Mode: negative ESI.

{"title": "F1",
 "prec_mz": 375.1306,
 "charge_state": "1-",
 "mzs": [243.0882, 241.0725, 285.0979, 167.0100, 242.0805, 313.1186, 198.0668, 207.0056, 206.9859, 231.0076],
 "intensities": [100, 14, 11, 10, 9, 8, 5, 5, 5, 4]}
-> The ion is C17H19N4O6-. Elutes at 5.6 min. CE 40.
Annotated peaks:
  198.0668 = C11H8N3O- (C6H11NO5 lost)
  241.0725 = C12H9N4O2- (C5H10O4 lost)
  242.0805 = C14H12NO3- (C3H7N3O3 lost)
  243.0882 = C12H11N4O2- (C5H8O4 lost)
  285.0979 = C14H13N4O3- (C3H6O3 lost)

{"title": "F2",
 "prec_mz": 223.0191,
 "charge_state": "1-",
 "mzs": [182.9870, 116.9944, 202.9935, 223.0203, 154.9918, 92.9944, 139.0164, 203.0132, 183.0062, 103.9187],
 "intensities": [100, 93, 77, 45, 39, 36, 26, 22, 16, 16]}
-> The ion is C6H5F6O2-. Elutes at 5.6 min. CE 40.
Annotated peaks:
  92.9944 = C3F3- (C3H5F3O2 lost)
  116.9944 = C5F3- (CH5F3O2 lost)
  139.0164 = C5H3F4- (CH2F2O2 lost)
  154.9918 = C5F5- (CH5FO2 lost)
  182.9870 = C3HF6O2- (C3H4 lost)
  203.0132 = C6H4F5O2- (HF lost)
  223.0203 = C6H5F6O2- precursor

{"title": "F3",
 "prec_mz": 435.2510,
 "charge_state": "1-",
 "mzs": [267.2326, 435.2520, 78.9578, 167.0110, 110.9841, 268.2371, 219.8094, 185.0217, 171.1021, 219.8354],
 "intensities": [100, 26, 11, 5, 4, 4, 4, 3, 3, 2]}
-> Lipid LPA 18:1 (C21H41O7P, [M-H]-); chains and positions are not fixed. Elutes at 5.7 min. CE 40.
Annotated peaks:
  78.9578 = O3P-
  110.9841 = CH4O4P-
  167.0110 = C4H8O5P-
  267.2326 = C17H31O2- (C4H9O5P lost)
  435.2520 = C21H40O7P- precursor

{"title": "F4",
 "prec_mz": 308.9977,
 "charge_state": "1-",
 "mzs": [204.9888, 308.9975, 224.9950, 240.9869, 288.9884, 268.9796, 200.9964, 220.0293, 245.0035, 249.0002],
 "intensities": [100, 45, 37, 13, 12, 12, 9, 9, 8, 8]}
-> The ion is C7H5F7NaO4-. This ion alone may not settle the call. Elutes at 5.8 min. CE 40.
Annotated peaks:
  200.9964 = C6H2F5O2- (CH3F2NaO2 lost)
  224.9950 = C6H3F5NaO2- (CH2F2O2 lost)
  245.0035 = C5H4F7O3- (C2HNaO lost)
  249.0002 = C4H4F7O4- (C3HNa lost)
  288.9884 = C7H4F6NaO4- (HF lost)
  308.9975 = C7H5F7NaO4- precursor

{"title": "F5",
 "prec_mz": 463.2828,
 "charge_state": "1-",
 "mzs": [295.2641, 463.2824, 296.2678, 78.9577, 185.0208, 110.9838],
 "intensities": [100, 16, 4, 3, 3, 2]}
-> C23H44O7P-; most likely C23H45O7P as [M-H]-. No structure assigned. Elutes at 5.8 min. CE 40.
Annotated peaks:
  295.2641 = C19H35O2- (C4H9O5P lost)
  463.2824 = C23H44O7P- precursor

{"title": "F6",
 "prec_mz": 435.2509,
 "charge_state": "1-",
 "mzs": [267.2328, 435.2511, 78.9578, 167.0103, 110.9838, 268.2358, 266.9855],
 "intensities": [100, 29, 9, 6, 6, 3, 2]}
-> Lipid LPA 18:1 (C21H41O7P, [M-H]-); chains and positions are not fixed. Elutes at 5.8 min. CE 40.
Annotated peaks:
  78.9578 = O3P-
  110.9838 = CH4O4P-
  167.0103 = C4H8O5P-
  267.2328 = C17H31O2- (C4H9O5P lost)
  435.2511 = C21H40O7P- precursor

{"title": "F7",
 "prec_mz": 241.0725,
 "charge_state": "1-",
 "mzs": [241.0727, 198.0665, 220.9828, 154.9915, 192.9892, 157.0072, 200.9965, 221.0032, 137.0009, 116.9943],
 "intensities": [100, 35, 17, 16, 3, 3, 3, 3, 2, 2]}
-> The ion is C12H9N4O2-. Elutes at 5.9 min. CE 40.
Annotated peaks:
  198.0665 = C11H8N3O- (HNCO lost)
  241.0727 = C12H9N4O2- precursor

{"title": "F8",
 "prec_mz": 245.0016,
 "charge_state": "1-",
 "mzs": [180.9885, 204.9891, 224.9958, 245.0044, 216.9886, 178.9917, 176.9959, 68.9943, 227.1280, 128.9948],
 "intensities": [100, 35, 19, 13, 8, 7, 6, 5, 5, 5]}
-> The ion is C6H4F6NaO2-. This ion alone may not settle the call. Elutes at 5.9 min. CE 40.
Annotated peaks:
  176.9959 = C4H2F5O2- (C2H2FNa lost)
  178.9917 = C4HF6O- (C2H3NaO lost)
  180.9885 = C4H2F4NaO2- (C2H2F2 lost)
  224.9958 = C6H3F5NaO2- (HF lost)

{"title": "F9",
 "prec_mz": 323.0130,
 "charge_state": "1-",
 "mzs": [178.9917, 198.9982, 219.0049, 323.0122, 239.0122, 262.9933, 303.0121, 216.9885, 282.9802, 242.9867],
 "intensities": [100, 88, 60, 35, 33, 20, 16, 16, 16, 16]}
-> Formula only (level 4): ion C8H11F3O8P-; adduct uncertain. Elutes at 5.9 min. CE 40.
Annotated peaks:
  198.9982 = C2H7F3O5P- (C6H4O3 lost)
  262.9933 = C6H7F3O6P- (C2H4O2 lost)
  282.9802 = C5H7F3O8P- (C3H4 lost)
  323.0122 = C8H11F3O8P- precursor

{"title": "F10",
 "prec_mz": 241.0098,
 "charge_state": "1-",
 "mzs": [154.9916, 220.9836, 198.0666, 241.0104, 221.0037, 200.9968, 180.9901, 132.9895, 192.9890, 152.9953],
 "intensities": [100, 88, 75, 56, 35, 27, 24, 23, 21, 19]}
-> The ion is C6H4F7O2-. Elutes at 6.0 min. CE 40.
Annotated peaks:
  152.9953 = C5HF4O- (CH3F3O lost)
  154.9916 = C5F5- (CH4F2O2 lost)
  192.9890 = C5F7- (CH4O2 lost)
  221.0037 = C6H3F6O2- (HF lost)
  241.0104 = C6H4F7O2- precursor

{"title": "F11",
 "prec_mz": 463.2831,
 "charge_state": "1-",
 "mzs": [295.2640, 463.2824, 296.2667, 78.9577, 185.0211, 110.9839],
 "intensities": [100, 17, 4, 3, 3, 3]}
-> C23H44O7P-; most likely C23H45O7P as [M-H]-. No structure assigned. Class: Glycerophospholipids. Elutes at 6.0 min. CE 40.
Annotated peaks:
  295.2640 = C19H35O2- (C4H9O5P lost)
  463.2824 = C23H44O7P- precursor

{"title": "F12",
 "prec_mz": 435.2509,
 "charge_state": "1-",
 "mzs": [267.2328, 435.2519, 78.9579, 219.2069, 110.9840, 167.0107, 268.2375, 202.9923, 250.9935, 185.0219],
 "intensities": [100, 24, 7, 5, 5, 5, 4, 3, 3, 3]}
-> C21H40O7P-; most likely C21H41O7P as [M-H]-. No structure assigned. Class: Glycerophospholipids. Elutes at 6.0 min. CE 40.
Chance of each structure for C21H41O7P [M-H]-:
  CCCCCCCC=CCCCCCCCC(=O)OCC(O)COP(=O)(O)OC (in silico): 0.13
  not listed: 0.87
Annotated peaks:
  78.9579 = O3P-
  110.9840 = CH4O4P-
  167.0107 = C4H8O5P-
  267.2328 = C17H31O2- (C4H9O5P lost)
  435.2519 = C21H40O7P- precursor

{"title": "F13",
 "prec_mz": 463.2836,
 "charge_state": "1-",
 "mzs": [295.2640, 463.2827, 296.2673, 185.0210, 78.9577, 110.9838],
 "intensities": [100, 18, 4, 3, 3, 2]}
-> C23H44O7P-; most likely C23H45O7P as [M-H]-. No structure assigned. Class: Glycerophospholipids. Elutes at 6.1 min. CE 40.
Annotated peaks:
  295.2640 = C19H35O2- (C4H9O5P lost)
  463.2827 = C23H44O7P- precursor

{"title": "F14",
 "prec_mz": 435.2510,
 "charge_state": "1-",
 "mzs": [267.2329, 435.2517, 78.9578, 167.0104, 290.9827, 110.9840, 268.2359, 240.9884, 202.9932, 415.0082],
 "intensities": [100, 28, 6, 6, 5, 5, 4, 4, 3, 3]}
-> C21H40O7P-; most likely C21H41O7P as [M-H]-. No structure assigned. Class: Glycerophospholipids. Elutes at 6.2 min. CE 40.
Chance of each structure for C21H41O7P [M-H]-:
  CCCCCCCC=CCCCCCCCC(=O)OCC(O)COP(=O)(O)OC (in silico): 0.13
  not listed: 0.87
Annotated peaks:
  78.9578 = O3P-
  110.9840 = CH4O4P-
  167.0104 = C4H8O5P-
  267.2329 = C17H31O2- (C4H9O5P lost)
  435.2517 = C21H40O7P- precursor

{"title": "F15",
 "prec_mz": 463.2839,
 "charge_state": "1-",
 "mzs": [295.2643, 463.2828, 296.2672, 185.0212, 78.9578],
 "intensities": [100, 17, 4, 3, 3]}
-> C23H44O7P-; most likely C23H45O7P as [M-H]-. No structure assigned. Class: Glycerophospholipids. Elutes at 6.3 min. CE 40.
Annotated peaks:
  295.2643 = C19H35O2- (C4H9O5P lost)
  463.2828 = C23H44O7P- precursor

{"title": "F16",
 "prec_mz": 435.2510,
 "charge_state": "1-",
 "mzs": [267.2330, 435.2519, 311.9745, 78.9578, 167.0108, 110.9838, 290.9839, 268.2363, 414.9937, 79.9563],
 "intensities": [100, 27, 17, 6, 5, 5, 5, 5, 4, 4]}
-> C21H40O7P-; most likely C21H41O7P as [M-H]-. No structure assigned. Class: Glycerophospholipids. Elutes at 6.5 min. CE 40.
Chance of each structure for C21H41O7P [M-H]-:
  CCCCCCCC=CCCCCCCCC(=O)OCC(O)COP(=O)(O)OC (in silico): 0.13
  not listed: 0.87
Annotated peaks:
  78.9578 = O3P-
  110.9838 = CH4O4P-
  167.0108 = C4H8O5P-
  267.2330 = C17H31O2- (C4H9O5P lost)
  435.2519 = C21H40O7P- precursor

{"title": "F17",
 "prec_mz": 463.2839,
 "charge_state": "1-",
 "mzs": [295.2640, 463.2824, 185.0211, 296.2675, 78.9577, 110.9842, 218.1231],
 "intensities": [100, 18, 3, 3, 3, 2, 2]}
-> C23H44O7P-; most likely C23H45O7P as [M-H]-. No structure assigned. Class: Glycerophospholipids. Elutes at 6.7 min. CE 40.
Annotated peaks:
  295.2640 = C19H35O2- (C4H9O5P lost)
  463.2824 = C23H44O7P- precursor

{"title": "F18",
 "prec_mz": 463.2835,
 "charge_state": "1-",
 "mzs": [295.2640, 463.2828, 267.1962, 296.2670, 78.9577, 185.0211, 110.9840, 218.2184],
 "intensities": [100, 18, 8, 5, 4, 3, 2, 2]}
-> C23H44O7P-; most likely C23H45O7P as [M-H]-. No structure assigned. Class: Glycerophospholipids. Elutes at 6.8 min. CE 40.
Annotated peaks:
  267.1962 = C16H27O3- (C7H17O4P lost)
  295.2640 = C19H35O2- (C4H9O5P lost)
  463.2828 = C23H44O7P- precursor

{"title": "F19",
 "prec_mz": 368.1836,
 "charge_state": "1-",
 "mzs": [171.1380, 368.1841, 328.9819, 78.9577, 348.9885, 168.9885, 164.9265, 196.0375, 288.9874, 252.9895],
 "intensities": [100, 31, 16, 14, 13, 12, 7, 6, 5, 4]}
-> Level 3: LPE 10:0 | C15H32NO7P | [M-H]-. Elutes at 6.9 min. CE 40.
Annotated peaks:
  78.9577 = O3P-
  171.1380 = C10H19O2- (C5H12NO5P lost)
  196.0375 = C5H11NO5P- (C10H20O2 lost)
  368.1841 = C15H31NO7P- precursor

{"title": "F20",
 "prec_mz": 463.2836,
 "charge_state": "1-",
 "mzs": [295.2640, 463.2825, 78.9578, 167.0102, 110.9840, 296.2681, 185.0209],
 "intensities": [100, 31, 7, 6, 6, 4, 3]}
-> C23H44O7P-; most likely C23H45O7P as [M-H]-. No structure assigned. Class: Glycerophospholipids. Elutes at 7.0 min. CE 40.
Annotated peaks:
  78.9578 = O3P-
  110.9840 = CH4O4P-
  167.0102 = C4H8O5P-
  295.2640 = C19H35O2- (C4H9O5P lost)
  463.2825 = C23H44O7P- precursor

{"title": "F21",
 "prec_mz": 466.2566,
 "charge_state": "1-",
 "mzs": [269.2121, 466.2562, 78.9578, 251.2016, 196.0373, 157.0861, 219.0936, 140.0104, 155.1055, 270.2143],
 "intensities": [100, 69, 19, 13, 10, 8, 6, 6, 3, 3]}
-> The ion is C21H41NO8P-. Class: Glycerophospholipids. Elutes at 7.0 min. CE 40.
Annotated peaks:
  78.9578 = O3P-
  140.0104 = C2H7NO4P-
  157.0861 = C8H13O3-
  196.0373 = C5H11NO5P-
  251.2016 = C16H27O2-
  269.2121 = C16H29O3- (C5H12NO5P lost)
  466.2562 = C21H41NO8P- precursor

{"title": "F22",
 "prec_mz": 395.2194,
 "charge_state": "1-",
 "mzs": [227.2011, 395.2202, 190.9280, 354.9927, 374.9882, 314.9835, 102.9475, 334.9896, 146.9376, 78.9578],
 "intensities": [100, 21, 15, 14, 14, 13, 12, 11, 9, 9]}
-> C18H36O7P-; most likely C18H37O7P as [M-H]-. No structure assigned. Elutes at 7.0 min. CE 40.
Chance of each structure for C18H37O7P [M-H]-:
  (2-methoxy-3-phosphonooxypropyl) tetradecanoate, CCCCCCCCCCCCCC(=O)OCC(COP(=O)(O)O)OC: 0.11
  CCCCCCCCCCCCCC(=O)OCC(O)COP(=O)(O)OC (in silico): 0.09
  CCCCCCCCCCCCCC(=O)OC(CO)COP(=O)(O)OC (in silico): 0.03
  not listed: 0.77
Annotated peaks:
  78.9578 = O3P-
  227.2011 = C14H27O2- (C4H9O5P lost)
  395.2202 = C18H36O7P- precursor

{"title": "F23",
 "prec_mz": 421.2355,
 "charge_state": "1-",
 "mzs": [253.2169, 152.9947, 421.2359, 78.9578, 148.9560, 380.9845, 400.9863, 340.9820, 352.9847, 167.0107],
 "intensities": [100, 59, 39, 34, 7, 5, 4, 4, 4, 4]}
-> C20H38O7P-; most likely C20H39O7P as [M-H]-. No structure assigned. Class: Glycerophospholipids. Elutes at 7.1 min. CE 40.
Chance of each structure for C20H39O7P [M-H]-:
  CCCCCCC=CCCCCCCCC(=O)OCC(O)COP(=O)(O)OC (in silico): 0.17
  CCCCCCC=CCCCCCCCC(=O)OC(CO)COP(=O)(O)OC (in silico): 0.04
  not listed: 0.79
Annotated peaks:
  78.9578 = O3P-
  152.9947 = C3H6O5P-
  253.2169 = C16H29O2- (C4H9O5P lost)
  421.2359 = C20H38O7P- precursor

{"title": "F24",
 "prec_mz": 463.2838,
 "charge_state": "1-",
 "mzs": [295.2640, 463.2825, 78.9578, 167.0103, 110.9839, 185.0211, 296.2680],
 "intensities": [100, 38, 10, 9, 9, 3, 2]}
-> C23H44O7P-; most likely C23H45O7P as [M-H]-. No structure assigned. Elutes at 7.2 min. CE 40.
Annotated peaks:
  78.9578 = O3P-
  110.9839 = CH4O4P-
  167.0103 = C4H8O5P-
  295.2640 = C19H35O2- (C4H9O5P lost)
  463.2825 = C23H44O7P- precursor

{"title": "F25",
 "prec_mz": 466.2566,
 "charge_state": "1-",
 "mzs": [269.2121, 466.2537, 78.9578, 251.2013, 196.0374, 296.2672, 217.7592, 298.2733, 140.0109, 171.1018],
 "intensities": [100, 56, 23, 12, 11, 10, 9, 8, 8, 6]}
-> The ion is C21H41NO8P-. Class: Glycerophospholipids. Elutes at 7.2 min. CE 40.
Annotated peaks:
  78.9578 = O3P-
  140.0109 = C2H7NO4P-
  171.1018 = C9H15O3-
  196.0374 = C5H11NO5P-
  251.2013 = C16H27O2-
  269.2121 = C16H29O3- (C5H12NO5P lost)
  298.2733 = C18H36NO2- (C3H5O6P lost)
  466.2537 = C21H41NO8P- precursor

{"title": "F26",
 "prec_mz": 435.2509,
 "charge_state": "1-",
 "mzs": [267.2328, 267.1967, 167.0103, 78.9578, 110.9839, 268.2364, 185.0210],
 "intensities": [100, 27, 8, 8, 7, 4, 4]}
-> Lipid LPA 18:1 (C21H41O7P, [M-H]-); chains and positions are not fixed. Elutes at 7.2 min. CE 40.
Annotated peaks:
  78.9578 = O3P-
  110.9839 = CH4O4P-
  167.0103 = C4H8O5P-
  267.1967 = C16H27O3- (C5H13O4P lost)
  267.2328 = C17H31O2- (C4H9O5P lost)

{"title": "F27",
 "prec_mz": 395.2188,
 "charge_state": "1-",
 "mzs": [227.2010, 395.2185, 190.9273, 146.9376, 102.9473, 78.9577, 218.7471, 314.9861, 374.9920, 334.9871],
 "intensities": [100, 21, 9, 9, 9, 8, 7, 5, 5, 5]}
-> C18H36O7P-; most likely C18H37O7P as [M-H]-. No structure assigned. Elutes at 7.2 min. CE 40.
Chance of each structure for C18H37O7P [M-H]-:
  (2-methoxy-3-phosphonooxypropyl) tetradecanoate, CCCCCCCCCCCCCC(=O)OCC(COP(=O)(O)O)OC: 0.11
  CCCCCCCCCCCCCC(=O)OCC(O)COP(=O)(O)OC (in silico): 0.09
  CCCCCCCCCCCCCC(=O)OC(CO)COP(=O)(O)OC (in silico): 0.03
  not listed: 0.77
Annotated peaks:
  78.9577 = O3P-
  227.2010 = C14H27O2- (C4H9O5P lost)
  395.2185 = C18H36O7P- precursor

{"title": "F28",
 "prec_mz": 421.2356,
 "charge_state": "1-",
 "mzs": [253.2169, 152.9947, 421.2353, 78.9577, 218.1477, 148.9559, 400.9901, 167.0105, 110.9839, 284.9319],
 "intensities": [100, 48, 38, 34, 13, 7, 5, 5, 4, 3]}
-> C20H38O7P-; most likely C20H39O7P as [M-H]-. No structure assigned. Class: Glycerophospholipids. Elutes at 7.3 min. CE 40.
Chance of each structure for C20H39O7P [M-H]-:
  CCCCCCC=CCCCCCCCC(=O)OCC(O)COP(=O)(O)OC (in silico): 0.17
  CCCCCCC=CCCCCCCCC(=O)OC(CO)COP(=O)(O)OC (in silico): 0.04
  not listed: 0.79
Annotated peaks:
  78.9577 = O3P-
  110.9839 = CH4O4P-
  152.9947 = C3H6O5P-
  167.0105 = C4H8O5P-
  253.2169 = C16H29O2- (C4H9O5P lost)
  421.2353 = C20H38O7P- precursor

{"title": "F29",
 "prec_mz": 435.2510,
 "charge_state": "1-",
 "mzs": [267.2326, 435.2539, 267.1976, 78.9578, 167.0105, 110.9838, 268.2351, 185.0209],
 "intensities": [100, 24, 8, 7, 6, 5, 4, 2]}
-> Lipid LPA 18:1 (C21H41O7P, [M-H]-); chains and positions are not fixed. Elutes at 7.4 min. CE 40.
Annotated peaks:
  78.9578 = O3P-
  110.9838 = CH4O4P-
  167.0105 = C4H8O5P-
  267.2326 = C17H31O2- (C4H9O5P lost)
  435.2539 = C21H40O7P- precursor

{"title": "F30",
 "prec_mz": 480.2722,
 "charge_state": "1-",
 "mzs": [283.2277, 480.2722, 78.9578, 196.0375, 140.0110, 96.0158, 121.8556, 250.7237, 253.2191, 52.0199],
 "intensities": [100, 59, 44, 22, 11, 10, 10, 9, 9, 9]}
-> The ion is C22H43NO8P-. Class: Glycerophospholipids. Elutes at 7.4 min. CE 40.
Annotated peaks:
  52.0199 = C3H2N-
  78.9578 = O3P-
  140.0110 = C2H7NO4P-
  196.0375 = C5H11NO5P-
  283.2277 = C17H31O3- (C5H12NO5P lost)
  480.2722 = C22H43NO8P- precursor

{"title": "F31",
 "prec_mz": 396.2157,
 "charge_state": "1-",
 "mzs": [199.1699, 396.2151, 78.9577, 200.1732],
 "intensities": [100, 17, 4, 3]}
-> Lipid: LPE 12:0 (C17H36NO7P, [M-H]-). Branching and the place of the chain on the backbone are not determined. Elutes at 7.4 min. CE 40.
Annotated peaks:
  78.9577 = O3P-
  199.1699 = C12H23O2- (C5H12NO5P lost)
  396.2151 = C17H35NO7P- precursor

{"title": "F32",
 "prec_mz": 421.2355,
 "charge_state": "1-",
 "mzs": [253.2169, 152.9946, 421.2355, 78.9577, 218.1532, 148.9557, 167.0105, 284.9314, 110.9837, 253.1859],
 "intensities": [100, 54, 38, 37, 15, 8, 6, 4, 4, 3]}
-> C20H38O7P-; most likely C20H39O7P as [M-H]-. No structure assigned. Class: Glycerophospholipids. Elutes at 7.5 min. CE 40.
Chance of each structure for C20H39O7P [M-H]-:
  CCCCCCC=CCCCCCCCC(=O)OCC(O)COP(=O)(O)OC (in silico): 0.17
  CCCCCCC=CCCCCCCCC(=O)OC(CO)COP(=O)(O)OC (in silico): 0.04
  not listed: 0.79
Annotated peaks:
  78.9577 = O3P-
  152.9946 = C3H6O5P-
  167.0105 = C4H8O5P-
  253.2169 = C16H29O2- (C4H9O5P lost)
  421.2355 = C20H38O7P- precursor

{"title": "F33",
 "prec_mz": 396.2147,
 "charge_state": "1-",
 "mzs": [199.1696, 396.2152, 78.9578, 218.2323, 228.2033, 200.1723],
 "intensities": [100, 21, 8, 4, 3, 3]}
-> Lipid: LPE 12:0 (C17H36NO7P, [M-H]-). Elutes at 7.5 min. CE 40.
Annotated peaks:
  78.9578 = O3P-
  199.1696 = C12H23O2- (C5H12NO5P lost)
  396.2152 = C17H35NO7P- precursor

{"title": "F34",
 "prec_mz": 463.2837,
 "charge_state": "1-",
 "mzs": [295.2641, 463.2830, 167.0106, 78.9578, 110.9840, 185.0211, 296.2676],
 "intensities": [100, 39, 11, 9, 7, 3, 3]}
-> C23H44O7P-; most likely C23H45O7P as [M-H]-. No structure assigned. Class: Glycerophospholipids. Elutes at 7.5 min. CE 40.
Annotated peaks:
  78.9578 = O3P-
  110.9840 = CH4O4P-
  167.0106 = C4H8O5P-
  295.2641 = C19H35O2- (C4H9O5P lost)
  463.2830 = C23H44O7P- precursor

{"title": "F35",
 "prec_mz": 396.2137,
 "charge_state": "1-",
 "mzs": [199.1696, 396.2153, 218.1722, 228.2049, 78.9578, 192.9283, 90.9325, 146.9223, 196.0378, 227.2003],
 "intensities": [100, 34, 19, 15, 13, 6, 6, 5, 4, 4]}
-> lysophosphatidylethanolamine; LPE 12:0; C17H36NO7P; [M-H]-. Elutes at 7.5 min. CE 40.
Annotated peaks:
  78.9578 = O3P-
  196.0378 = C5H11NO5P-
  199.1696 = C12H23O2- (C5H12NO5P lost)
  396.2153 = C17H35NO7P- precursor

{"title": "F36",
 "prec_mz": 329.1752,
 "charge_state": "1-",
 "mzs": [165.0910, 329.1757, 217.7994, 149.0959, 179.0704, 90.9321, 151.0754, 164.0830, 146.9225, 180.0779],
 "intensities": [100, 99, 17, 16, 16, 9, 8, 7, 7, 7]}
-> C20H25O4-; most likely C20H26O4 as [M-H]-. No structure assigned. Elutes at 7.6 min. CE 40.
Annotated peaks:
  149.0959 = C10H13O- (C10H12O3 lost)
  151.0754 = C9H11O2- (C11H14O2 lost)
  165.0910 = C10H13O2- (C10H12O2 lost)
  179.0704 = C10H11O3- (C10H14O lost)
  329.1757 = C20H25O4- precursor

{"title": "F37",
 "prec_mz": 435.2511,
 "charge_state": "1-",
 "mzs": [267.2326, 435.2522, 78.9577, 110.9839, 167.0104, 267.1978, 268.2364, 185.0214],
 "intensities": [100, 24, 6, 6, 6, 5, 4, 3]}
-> Lipid LPA 18:1 (C21H41O7P, [M-H]-); chains and positions are not fixed. Elutes at 7.6 min. CE 40.
Annotated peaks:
  78.9577 = O3P-
  110.9839 = CH4O4P-
  167.0104 = C4H8O5P-
  267.2326 = C17H31O2- (C4H9O5P lost)
  435.2522 = C21H40O7P- precursor

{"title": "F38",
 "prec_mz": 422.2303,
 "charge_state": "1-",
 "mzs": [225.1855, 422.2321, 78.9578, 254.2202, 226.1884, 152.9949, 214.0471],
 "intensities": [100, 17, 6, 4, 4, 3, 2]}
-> Level 3: LPE 14:1 | C19H38NO7P | [M-H]-. The chain is known only by its carbons and double bonds. Elutes at 7.6 min. CE 40.
Annotated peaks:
  78.9578 = O3P-
  225.1855 = C14H25O2- (C5H12NO5P lost)
  422.2321 = C19H37NO7P- precursor

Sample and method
Organism or sample type: Edwardsiella tarda
Acquired on: Agilent 6470A
Preparation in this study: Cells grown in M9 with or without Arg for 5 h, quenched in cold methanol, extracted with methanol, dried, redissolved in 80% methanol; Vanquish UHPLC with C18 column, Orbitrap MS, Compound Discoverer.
Sample metadata: strain: ATCC 15947; treatment: control (no arginine); material: Bacterial cells; medium: M9 minimal medium; time: 5 h
Project: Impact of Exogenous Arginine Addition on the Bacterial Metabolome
